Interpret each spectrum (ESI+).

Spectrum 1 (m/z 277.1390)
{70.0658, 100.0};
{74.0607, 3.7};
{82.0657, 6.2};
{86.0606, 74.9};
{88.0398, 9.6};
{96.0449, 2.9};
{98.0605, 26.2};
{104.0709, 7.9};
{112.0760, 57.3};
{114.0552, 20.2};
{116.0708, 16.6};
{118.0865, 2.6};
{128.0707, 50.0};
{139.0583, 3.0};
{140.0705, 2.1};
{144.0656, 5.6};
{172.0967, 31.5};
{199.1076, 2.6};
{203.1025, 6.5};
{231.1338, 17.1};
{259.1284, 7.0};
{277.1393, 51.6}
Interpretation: Assigned ions: 112.0760 C6H10NO+, 86.0606 C4H8NO+, 70.0658 C4H8N+. Ion C11H21N2O6+, likely [M+H]+ of C11H20N2O6; structure open. Likely class: Carboxylic acids and derivatives. Confidence 0.97. tR 110 s.
Chance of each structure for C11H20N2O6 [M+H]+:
- NCCCC(NC(CCCC(=O)O)C(=O)O)C(=O)O, p=0.19
- none of these, p=0.81

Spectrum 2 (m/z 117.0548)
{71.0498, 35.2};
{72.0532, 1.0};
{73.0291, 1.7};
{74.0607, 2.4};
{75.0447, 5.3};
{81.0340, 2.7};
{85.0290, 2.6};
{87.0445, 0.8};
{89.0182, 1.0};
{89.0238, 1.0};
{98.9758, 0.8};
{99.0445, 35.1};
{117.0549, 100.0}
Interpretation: Fragments: 99.0445 C5H7O2+, 81.0340 C5H5O+, 75.0447 C3H7O2+, 71.0498 C4H7O+. Ion C5H9O3+, likely [M+H]+ of C5H8O3; structure open. Confidence 0.83. tR 124 s.

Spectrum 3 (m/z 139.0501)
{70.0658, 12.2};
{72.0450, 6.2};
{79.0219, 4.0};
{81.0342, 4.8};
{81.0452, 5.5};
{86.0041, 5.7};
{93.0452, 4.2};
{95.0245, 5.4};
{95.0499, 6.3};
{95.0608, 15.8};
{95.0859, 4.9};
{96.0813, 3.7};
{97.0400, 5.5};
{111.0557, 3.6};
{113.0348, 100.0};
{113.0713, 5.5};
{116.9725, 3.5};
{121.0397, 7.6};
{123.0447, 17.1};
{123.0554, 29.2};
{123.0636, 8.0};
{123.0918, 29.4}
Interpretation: Fragments: 121.0397 C6H5N2O+, 113.0348 C4H5N2O2+, 97.0400 C4H5N2O+, 95.0608 C5H7N2+, 81.0452 C4H5N2+, 72.0450 C3H6NO+. The ion is C6H7N2O2+. Confidence 1.00. tR 95 s.

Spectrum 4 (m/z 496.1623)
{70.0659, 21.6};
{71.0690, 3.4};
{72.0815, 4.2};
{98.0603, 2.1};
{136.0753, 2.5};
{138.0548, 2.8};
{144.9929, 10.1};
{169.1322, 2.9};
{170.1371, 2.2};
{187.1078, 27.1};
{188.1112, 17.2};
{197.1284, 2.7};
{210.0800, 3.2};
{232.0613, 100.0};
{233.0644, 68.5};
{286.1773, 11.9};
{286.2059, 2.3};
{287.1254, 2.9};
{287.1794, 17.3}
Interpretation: Not annotated. tR 123 s.

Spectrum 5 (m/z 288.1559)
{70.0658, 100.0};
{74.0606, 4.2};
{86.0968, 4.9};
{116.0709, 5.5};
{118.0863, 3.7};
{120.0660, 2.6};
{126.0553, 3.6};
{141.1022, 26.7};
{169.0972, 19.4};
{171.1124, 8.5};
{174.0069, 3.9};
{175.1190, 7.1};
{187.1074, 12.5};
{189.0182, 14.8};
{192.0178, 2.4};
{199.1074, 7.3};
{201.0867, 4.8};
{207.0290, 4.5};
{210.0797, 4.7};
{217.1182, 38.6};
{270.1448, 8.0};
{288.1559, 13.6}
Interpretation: Assigned ions: 217.1182 C9H17N2O4+, 70.0658 C4H8N+. Ion C12H22N3O5+, likely [M+H]+ of C12H21N3O5; structure open. Confidence 0.98. tR 99 s.
Chance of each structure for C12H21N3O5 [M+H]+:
- Ala-Pro-Thr, CC(N)C(=O)N1CCCC1C(=O)NC(C(=O)O)C(C)O, p=0.35
- none of these, p=0.65

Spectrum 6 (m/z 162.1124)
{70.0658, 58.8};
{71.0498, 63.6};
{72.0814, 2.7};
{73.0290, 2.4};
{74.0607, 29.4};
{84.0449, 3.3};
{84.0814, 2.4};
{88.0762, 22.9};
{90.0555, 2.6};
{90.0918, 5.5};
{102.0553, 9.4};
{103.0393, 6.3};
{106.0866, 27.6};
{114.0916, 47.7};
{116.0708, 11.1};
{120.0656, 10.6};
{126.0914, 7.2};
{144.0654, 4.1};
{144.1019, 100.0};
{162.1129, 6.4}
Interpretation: Main product ions: 144.1019 C7H14NO2+, 71.0498 C4H7O+. The ion is C7H16NO3+. Confidence 1.00. tR 148 s.

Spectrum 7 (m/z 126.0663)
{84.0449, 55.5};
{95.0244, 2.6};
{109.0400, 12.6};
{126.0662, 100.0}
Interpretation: Main product ions: 109.0400 C5H5N2O+, 84.0449 C4H6NO+. The ion is C5H8N3O+. Likely class: Diazines. Confidence 1.00. tR 106 s.

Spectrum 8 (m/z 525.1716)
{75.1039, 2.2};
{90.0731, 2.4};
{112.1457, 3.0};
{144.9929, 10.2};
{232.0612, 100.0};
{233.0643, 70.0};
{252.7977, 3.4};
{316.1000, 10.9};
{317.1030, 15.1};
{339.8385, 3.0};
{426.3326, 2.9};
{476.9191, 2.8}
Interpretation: No confident match or formula. tR 133 s.

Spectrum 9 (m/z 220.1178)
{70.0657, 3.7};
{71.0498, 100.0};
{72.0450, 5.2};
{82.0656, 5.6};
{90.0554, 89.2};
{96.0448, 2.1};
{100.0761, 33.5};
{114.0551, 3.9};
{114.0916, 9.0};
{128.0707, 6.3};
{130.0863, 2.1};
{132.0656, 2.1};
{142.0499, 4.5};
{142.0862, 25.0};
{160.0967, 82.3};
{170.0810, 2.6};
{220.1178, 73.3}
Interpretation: Fragment formulas: 160.0967 C7H14NO3+, 142.0862 C7H12NO2+, 114.0916 C6H12NO+, 100.0761 C5H10NO+, 90.0554 C3H8NO2+, 71.0498 C4H7O+. Ion C9H18NO5+, likely [M+H]+ of C9H17NO5; structure open. Confidence 0.96. tR 92 s.
Chance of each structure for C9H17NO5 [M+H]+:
- pantothenic acid, CC(C)(CO)C(O)C(=O)NCCC(=O)O, p=0.27
- none of these, p=0.73

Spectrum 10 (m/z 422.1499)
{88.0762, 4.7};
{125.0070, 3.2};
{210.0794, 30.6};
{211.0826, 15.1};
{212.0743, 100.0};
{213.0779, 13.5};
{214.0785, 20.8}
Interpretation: Not annotated. tR 81 s.

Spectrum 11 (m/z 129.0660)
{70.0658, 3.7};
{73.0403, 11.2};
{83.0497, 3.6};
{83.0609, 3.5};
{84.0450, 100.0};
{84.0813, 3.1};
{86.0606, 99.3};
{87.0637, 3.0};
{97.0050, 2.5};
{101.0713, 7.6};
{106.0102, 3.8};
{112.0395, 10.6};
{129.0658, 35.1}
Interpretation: Fragments: 112.0395 C5H6NO2+, 86.0606 C4H8NO+, 84.0450 C4H6NO+, 73.0403 C2H5N2O+. The ion is C5H9N2O2+. Confidence 1.00. tR 144 s.

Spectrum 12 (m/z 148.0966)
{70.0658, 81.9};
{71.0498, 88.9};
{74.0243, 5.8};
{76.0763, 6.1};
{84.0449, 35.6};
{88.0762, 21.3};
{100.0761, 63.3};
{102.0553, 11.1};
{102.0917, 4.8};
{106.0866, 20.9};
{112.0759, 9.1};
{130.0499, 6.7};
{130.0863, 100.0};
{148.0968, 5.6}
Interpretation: Main product ions: 130.0863 C6H12NO2+, 100.0761 C5H10NO+, 71.0498 C4H7O+, 70.0658 C4H8N+. The ion is C6H14NO3+. Confidence 1.00. tR 81 s.

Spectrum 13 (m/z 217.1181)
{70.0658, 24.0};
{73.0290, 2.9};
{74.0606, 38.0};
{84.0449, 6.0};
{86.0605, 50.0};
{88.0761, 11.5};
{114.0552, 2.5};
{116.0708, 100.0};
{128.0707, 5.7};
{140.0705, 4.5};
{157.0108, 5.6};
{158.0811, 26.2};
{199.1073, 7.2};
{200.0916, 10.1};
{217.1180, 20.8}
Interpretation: Tentative: H-thr-pro-oh (C9H16N2O4, [M+H]+), CC(O)C(N)C(=O)N1CCCC1C(=O)O, or a close isomer. Compound class: Organic acids and derivatives / Carboxylic acids and derivatives. tR 102 s.

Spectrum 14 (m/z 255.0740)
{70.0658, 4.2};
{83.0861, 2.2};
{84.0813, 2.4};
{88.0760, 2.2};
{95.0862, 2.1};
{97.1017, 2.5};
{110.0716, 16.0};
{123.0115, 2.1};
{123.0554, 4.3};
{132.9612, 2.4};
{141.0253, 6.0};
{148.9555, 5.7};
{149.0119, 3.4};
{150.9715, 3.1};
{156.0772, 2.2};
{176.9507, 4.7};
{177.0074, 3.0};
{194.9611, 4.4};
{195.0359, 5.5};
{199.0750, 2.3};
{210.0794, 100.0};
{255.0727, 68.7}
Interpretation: No annotation. tR 97 s.

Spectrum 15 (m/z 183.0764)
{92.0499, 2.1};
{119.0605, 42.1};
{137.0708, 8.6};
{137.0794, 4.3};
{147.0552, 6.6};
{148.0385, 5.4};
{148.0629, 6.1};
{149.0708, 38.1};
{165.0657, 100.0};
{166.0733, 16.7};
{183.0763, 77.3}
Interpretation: Main product ions: 165.0657 C8H9N2O2+, 119.0605 C7H7N2+. Ion C8H11N2O3+, likely [M+H]+ of C8H10N2O3; structure open. Confidence 0.95. tR 132 s.
Chance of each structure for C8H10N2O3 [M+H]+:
- Cc1ncc(CO)c(C=NO)c1O, p=0.39
- Cc1c(CO)cnc(C=NO)c1O, p=0.08
- none of these, p=0.53

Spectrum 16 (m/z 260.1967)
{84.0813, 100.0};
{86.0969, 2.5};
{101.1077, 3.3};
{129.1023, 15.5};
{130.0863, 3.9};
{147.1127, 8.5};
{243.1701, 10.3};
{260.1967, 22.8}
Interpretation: Fragments: 243.1701 C12H23N2O3+, 147.1127 C6H15N2O2+, 130.0863 C6H12NO2+, 129.1023 C6H13N2O+, 101.1077 C5H13N2+, 84.0813 C5H10N+. Putatively H-Lys-Leu-OH (C12H25N3O3, [M+H]+): CC(C)CC(NC(=O)C(N)CCCCN)C(=O)O No standard was run, so an isomer is possible. tR 102 s.

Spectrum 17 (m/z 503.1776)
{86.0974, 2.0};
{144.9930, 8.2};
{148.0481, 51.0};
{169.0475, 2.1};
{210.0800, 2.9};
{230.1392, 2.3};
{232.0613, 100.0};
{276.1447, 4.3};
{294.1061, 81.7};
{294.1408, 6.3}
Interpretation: Not annotated. tR 119 s.

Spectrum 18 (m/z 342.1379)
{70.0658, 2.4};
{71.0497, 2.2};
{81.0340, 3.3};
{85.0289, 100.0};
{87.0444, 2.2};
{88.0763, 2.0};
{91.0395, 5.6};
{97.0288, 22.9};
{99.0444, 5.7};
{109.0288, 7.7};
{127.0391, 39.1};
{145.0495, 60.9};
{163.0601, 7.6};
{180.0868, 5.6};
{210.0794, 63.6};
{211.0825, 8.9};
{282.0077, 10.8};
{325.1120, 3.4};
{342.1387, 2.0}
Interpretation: Ion C12H24NO10+, likely [M+NH4]+ of C12H20O10; structure open. Confidence 0.99. tR 98 s.
Chance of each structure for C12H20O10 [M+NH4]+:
- OCC1OC(OC2(CO)OC3COC2C3O)C(O)C(O)C1O, p=0.05
- OCC1OC(OC2C3COC(O3)C(O)C2O)C(O)C(O)C1O, p=0.05
- OCC1OC2OC3C(OC(CO)C(O)C3O)OC2C(O)C1O, p=0.04
- none of these, p=0.86

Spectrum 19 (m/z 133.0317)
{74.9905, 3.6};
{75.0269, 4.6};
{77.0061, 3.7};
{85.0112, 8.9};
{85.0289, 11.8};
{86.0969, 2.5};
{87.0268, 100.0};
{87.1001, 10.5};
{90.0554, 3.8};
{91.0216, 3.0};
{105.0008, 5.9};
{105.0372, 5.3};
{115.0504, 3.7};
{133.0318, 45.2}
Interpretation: Peaks explained: 105.0372 C4H9OS+, 105.0008 C3H5O2S+, 87.0268 C4H7S+, 85.0289 C4H5O2+, 85.0112 C4H5S+, 75.0269 C3H7S+. Ion C5H9O2S+, likely [M+H]+ of C5H8O2S; structure open. Confidence 0.92. tR 84 s.
Chance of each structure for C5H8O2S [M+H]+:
- 3-methylsulfanyloxolan-2-one, CSC1CCOC1=O, p=0.49
- C=CCOC(=O)SC (in silico), p=0.04
- none of these, p=0.47

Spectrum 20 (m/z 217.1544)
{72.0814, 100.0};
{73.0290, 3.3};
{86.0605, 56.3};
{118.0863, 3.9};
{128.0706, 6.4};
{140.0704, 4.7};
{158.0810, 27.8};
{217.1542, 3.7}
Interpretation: Assigned ions: 158.0810 C7H12NO3+, 86.0605 C4H8NO+, 72.0814 C4H10N+. Ion C10H21N2O3+, likely [M+H]+ of C10H20N2O3; structure open. Likely class: Carboxylic acids and derivatives. Confidence 0.97. tR 134 s.

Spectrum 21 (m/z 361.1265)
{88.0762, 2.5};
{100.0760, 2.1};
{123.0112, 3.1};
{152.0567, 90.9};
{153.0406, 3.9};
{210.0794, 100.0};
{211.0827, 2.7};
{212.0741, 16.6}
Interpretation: Not annotated. tR 85 s.

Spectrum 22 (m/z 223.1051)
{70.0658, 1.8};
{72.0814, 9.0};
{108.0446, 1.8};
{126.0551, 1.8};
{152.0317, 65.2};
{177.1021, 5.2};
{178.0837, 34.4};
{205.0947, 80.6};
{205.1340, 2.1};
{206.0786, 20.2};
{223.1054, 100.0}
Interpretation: Fragments: 205.0947 C9H14N2NaO2+, 152.0317 C5H7NNaO3+. Ion C9H16N2NaO3+, likely [M+Na]+ of C9H16N2O3; structure open. Likely class: Carboxylic acids and derivatives. Confidence 0.97. tR 147 s.

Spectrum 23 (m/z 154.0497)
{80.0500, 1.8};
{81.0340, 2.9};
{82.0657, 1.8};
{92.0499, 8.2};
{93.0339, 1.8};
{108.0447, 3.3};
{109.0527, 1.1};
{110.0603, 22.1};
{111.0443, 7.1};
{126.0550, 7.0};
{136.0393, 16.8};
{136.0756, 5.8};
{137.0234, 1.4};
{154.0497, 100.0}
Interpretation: The precursor loses H2O (water) to 136.0393, CO2 (carbon dioxide) to 110.0603. Neutral formula C7H7NO3 ([M+H]+); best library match 3-amino-5-hydroxybenzoic acid, SMILES Nc1cc(O)cc(C(=O)O)c1. tR 108 s.

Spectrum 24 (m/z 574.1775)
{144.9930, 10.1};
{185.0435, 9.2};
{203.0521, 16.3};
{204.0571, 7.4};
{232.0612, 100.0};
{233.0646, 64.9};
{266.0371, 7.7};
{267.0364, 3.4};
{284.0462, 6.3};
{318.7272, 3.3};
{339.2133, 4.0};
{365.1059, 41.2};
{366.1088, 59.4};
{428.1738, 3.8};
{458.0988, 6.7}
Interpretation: Not annotated. tR 91 s.

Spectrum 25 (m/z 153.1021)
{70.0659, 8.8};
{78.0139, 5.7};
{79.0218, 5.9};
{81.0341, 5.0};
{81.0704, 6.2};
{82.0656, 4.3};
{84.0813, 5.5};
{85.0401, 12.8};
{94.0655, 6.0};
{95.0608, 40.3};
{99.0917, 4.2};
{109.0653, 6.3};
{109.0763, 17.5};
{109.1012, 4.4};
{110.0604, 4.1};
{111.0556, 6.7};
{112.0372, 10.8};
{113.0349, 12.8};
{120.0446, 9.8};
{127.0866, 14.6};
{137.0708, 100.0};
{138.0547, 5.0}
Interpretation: Main product ions: 137.0708 C7H9N2O+, 127.0866 C6H11N2O+, 109.0763 C6H9N2+, 95.0608 C5H7N2+, 85.0401 C3H5N2O+, 70.0659 C4H8N+. The ion is C8H13N2O+. Confidence 0.99. tR 100 s.

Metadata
Organism listed for the study: Streptomyces
MS platform: Q Exactive
Study design: Streptomyces species, including clavulanic acid producers, were grown on solid media and extracted with methanol (M) or PBS. Extracts were compared by untargeted LC-MS/MS to link metabolites to biosynthetic gene clusters. Runs include overexpression and knockout strains versus wild type, several media, environmental samples, media controls and blanks.
Medium: MYM
Extract: methanol
Genotype: wild type
Study: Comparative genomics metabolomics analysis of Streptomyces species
